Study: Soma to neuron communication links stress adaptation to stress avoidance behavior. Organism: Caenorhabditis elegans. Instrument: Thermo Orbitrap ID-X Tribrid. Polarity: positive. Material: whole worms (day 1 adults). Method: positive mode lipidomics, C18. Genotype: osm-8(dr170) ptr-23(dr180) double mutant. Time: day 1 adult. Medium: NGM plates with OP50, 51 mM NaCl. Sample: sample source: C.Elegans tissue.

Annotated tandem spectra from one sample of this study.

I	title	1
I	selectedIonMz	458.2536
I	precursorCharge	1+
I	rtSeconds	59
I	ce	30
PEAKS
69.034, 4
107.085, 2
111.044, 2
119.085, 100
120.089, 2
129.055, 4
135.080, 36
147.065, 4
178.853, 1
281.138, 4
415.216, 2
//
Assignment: Precursor ion composition C26H36NO6+; no structure assigned.
Annotated peaks: 135.080: C9H11O+; 129.055: C6H9O3+; 119.085: C9H11+

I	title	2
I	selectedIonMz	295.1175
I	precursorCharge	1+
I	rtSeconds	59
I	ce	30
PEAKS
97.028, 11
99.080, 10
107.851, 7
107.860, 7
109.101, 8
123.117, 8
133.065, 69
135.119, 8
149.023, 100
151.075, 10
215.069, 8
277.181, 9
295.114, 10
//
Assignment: Composition C15H19O6+; not identified further. Confidence 0.99.
Annotated peaks: 295.114: C15H19O6+ precursor; 215.069: C13H11O3+; 151.075: C9H11O2+; 149.023: C8H5O3+; 133.065: C9H9O+; 123.117: C9H15+; 109.101: C8H13+; 99.080: C6H11O+; 97.028: C5H5O2+

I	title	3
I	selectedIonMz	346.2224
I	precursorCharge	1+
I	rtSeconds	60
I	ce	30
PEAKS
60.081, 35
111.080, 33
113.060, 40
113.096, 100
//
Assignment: Composition C17H32NO6+; not identified further. Confidence 0.90.
Annotated peaks: 113.096: C7H13O+; 113.060: C6H9O2+; 111.080: C7H11O+; 60.081: C3H10N+

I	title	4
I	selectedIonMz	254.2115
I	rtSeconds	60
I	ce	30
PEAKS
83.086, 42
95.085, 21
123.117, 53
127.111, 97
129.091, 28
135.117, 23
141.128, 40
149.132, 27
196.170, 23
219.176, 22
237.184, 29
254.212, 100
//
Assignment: No annotation.

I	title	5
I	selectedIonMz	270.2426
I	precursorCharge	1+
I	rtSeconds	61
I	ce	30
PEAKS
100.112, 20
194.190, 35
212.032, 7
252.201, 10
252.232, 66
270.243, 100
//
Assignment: Composition C16H32NO2+; not identified further. Confidence 0.98.
Annotated peaks: 270.243: C16H32NO2+ precursor; 252.232: C16H30NO+; 194.190: C13H24N+; 100.112: C6H14N+

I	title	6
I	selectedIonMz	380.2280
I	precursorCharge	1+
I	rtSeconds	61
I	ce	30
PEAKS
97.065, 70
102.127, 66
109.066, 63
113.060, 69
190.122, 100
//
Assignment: Composition C17H34NO8+; not identified further. Another ion of the same compound would help confirm this. Confidence 0.92.
Annotated peaks: 190.122: C12H16NO+; 113.060: C6H9O2+; 102.127: C6H16N+; 97.065: C6H9O+

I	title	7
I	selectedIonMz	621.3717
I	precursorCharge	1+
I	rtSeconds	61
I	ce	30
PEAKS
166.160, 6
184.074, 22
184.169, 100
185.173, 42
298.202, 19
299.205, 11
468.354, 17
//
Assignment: Unassigned.

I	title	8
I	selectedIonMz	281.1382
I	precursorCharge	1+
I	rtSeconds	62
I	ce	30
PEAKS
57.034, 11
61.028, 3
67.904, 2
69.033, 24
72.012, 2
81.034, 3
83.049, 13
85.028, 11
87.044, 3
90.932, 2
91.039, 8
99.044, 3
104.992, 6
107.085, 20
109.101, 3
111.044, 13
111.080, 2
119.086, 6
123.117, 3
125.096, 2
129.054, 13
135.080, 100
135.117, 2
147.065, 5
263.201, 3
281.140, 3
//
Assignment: Composition C15H21O5+; not identified further. Confidence 1.00.
Annotated peaks: 281.140: C15H21O5+ precursor; 147.065: C6H11O4+; 135.080: C9H11O+; 129.054: C6H9O3+; 119.086: C9H11+; 111.044: C6H7O2+; 107.085: C8H11+; 91.039: C3H7O3+; 85.028: C4H5O2+; 83.049: C5H7O+; 69.033: C4H5O+; 57.034: C3H5O+
Ranked candidates for C15H22O6 [M+H-H2O]+: Cc1ccc(C2OC(CO)C(O)C(C(O)CO)O2)cc1C: 0.27; Cc1ccc(C2OCC(O)C(C(O)C(O)CO)O2)cc1C: 0.09; Cc1ccc(C2OCC(O)C(C(O)C(O)CO)O2)c(C)c1: 0.07; something else: 0.57

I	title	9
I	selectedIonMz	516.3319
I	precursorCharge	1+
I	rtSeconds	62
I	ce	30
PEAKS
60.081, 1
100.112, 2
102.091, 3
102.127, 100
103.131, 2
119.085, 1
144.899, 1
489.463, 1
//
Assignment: Precursor ion composition C30H46NO6+; no structure assigned.
Annotated peaks: 102.127: C6H16N+

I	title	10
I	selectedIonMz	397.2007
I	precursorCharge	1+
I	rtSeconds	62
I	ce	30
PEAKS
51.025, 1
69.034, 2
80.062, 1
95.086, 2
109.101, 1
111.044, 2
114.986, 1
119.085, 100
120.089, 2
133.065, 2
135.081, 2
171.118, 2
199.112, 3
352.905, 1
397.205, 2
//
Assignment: Composition C24H29O5+; not identified further. Confidence 0.96.
Annotated peaks: 397.205: C24H29O5+ precursor; 119.085: C9H11+

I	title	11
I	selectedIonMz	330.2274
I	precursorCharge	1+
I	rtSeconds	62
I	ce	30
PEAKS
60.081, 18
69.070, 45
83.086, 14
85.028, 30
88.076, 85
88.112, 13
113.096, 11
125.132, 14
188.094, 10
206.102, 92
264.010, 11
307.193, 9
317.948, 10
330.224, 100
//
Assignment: No confident match or formula.

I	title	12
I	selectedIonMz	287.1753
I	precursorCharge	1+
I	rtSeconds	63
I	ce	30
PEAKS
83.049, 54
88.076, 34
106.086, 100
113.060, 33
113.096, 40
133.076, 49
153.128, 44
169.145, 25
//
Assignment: Tentative composition C17H23N2O2+. Confidence 0.69.
Annotated peaks: 153.128: C10H17O+; 133.076: C8H9N2+; 113.096: C7H13O+; 113.060: C6H9O2+; 106.086: C4H12NO2+; 88.076: C4H10NO+; 83.049: C5H7O+

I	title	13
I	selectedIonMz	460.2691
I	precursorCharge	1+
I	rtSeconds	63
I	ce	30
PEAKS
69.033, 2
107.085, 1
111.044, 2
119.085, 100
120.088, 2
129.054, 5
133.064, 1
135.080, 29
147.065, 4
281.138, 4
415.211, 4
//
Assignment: Precursor ion composition C26H38NO6+; no structure assigned.
Annotated peaks: 415.211: C24H31O6+; 135.080: C9H11O+; 129.054: C6H9O3+; 119.085: C9H11+

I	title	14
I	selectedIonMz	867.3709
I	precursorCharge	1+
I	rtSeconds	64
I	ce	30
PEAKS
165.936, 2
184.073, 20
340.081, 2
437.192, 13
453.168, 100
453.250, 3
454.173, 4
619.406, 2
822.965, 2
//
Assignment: Not annotated.

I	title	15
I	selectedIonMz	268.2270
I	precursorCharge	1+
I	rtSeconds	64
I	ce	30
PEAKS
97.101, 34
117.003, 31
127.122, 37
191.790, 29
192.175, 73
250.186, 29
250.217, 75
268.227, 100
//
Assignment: Composition C16H30NO2+; not identified further. Confidence 0.99.
Annotated peaks: 268.227: C16H30NO2+ precursor; 250.217: C16H28NO+; 192.175: C13H22N+; 97.101: C7H13+

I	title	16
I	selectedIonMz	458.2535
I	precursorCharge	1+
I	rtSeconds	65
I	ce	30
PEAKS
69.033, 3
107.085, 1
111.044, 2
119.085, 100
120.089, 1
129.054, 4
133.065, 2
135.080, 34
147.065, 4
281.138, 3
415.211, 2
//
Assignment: Precursor ion composition C26H36NO6+; no structure assigned.
Annotated peaks: 135.080: C9H11O+; 129.054: C6H9O3+; 119.085: C9H11+

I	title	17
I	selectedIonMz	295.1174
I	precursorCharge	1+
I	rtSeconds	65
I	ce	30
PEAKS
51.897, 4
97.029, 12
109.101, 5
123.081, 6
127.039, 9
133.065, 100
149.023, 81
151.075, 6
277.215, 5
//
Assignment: Composition C15H19O6+; not identified further. Confidence 0.99.
Annotated peaks: 151.075: C9H11O2+; 149.023: C8H5O3+; 133.065: C9H9O+; 127.039: C6H7O3+; 123.081: C8H11O+; 109.101: C8H13+; 97.029: C5H5O2+

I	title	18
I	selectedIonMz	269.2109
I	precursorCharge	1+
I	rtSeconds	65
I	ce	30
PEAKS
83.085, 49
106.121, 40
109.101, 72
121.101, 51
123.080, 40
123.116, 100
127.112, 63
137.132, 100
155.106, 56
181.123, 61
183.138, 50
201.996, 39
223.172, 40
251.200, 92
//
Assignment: Tentative composition C16H29O3+. Confidence 0.79.
Annotated peaks: 251.200: C16H27O2+; 183.138: C11H19O2+; 181.123: C11H17O2+; 155.106: C9H15O2+; 137.132: C10H17+; 127.112: C8H15O+; 123.116: C9H15+; 123.080: C8H11O+; 121.101: C9H13+; 109.101: C8H13+; 83.085: C6H11+
